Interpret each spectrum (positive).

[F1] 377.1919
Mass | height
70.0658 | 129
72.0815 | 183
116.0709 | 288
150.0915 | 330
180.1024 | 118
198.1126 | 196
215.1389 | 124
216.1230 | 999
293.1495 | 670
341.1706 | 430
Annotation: Ion C16H29N2O8+, likely [M+H]+ of C16H28N2O8; structure open. Class: Carboxylic acids and derivatives. It comes off at 25 s.
Candidates for C16H28N2O8 [M+H]+, with the chance of each: CC(C)C(NCC(=O)C(O)C(O)C(O)CO)C(=O)N1CCCC1C(=O)O (in silico) 14%; other 86%

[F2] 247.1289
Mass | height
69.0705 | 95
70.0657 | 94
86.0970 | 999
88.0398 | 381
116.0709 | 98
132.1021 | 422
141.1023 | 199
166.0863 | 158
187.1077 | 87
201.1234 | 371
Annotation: Putatively aspartylleucine (C10H18N2O5, [M+H]+): CC(C)CC(NC(=O)C(N)CC(=O)O)C(=O)O Isomers are not excluded. Compound class: Organic acids and derivatives > Carboxylic acids and derivatives. It comes off at 25 s.

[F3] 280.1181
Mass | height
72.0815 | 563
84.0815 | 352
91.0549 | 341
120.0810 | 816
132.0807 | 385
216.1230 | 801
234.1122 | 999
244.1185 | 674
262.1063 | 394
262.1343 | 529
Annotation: The ion is C14H18NO5+. It comes off at 26 s.

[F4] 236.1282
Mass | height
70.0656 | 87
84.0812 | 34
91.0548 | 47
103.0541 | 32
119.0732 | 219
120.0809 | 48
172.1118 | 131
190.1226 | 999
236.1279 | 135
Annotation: Ion C13H18NO3+, likely [M+H]+ of C13H17NO3; structure open. Class: Carboxylic acids and derivatives. It comes off at 26 s.
Candidates for C13H17NO3 [M+H]+, with the chance of each: CC(=O)C(C)NC(Cc1ccccc1)C(=O)O (in silico) 19%; other 81%

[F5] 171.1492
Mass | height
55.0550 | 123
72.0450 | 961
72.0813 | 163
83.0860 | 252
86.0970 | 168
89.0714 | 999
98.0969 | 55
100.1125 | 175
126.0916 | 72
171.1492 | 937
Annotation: Ion C9H19N2O+, likely [M+H]+ of C9H18N2O; structure open. It comes off at 27 s.
Candidates for C9H18N2O [M+H]+, with the chance of each: 3-Cyclohexyl-1,1-dimethylurea, CN(C)C(=O)NC1CCCCC1 41%; other 59%

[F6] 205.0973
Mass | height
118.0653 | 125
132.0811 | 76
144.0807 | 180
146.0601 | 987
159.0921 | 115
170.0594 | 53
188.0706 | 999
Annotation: Neutral formula C11H12N2O2 ([M+H]+); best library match Tryptophan, SMILES NC(Cc1c[nH]c2ccccc12)C(=O)O. Ambiguous: O=C(O)CNCc1c[nH]c2ccccc12 fits too. Compound class: Organoheterocyclic compounds / Indoles and derivatives. It comes off at 27 s.

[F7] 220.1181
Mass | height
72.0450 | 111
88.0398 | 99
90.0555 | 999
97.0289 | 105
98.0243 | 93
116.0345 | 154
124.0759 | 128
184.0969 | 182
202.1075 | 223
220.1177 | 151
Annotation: [M+H]+ of pantothenic acid (C9H17NO5); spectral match. CC(C)(CO)C(O)C(=O)NCCC(=O)O. Compound class: Organooxygen compounds. It comes off at 28 s.

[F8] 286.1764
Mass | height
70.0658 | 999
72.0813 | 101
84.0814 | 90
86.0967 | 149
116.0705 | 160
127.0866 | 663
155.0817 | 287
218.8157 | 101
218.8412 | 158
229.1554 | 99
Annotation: Ion C13H24N3O4+, likely [M+H]+ of C13H23N3O4; structure open. It comes off at 31 s.
Candidates for C13H23N3O4 [M+H]+, with the chance of each: Gly-Pro-Ile, CCC(C)C(NC(=O)C1CCCN1C(=O)CN)C(=O)O 16%; Gly-Pro-Leu, CC(C)CC(NC(=O)C1CCCN1C(=O)CN)C(=O)O 10%; other 74%

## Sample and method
Listed for the study as a whole: Botrytis cinerea, Bacillus subtilis
MS platform: Q Exactive HF
Preparation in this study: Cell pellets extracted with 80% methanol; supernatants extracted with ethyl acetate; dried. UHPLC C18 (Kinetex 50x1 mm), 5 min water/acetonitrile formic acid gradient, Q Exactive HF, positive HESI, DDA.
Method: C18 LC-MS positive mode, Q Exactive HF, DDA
Study: Botrytis-Bacillus - Interaction
Keywords: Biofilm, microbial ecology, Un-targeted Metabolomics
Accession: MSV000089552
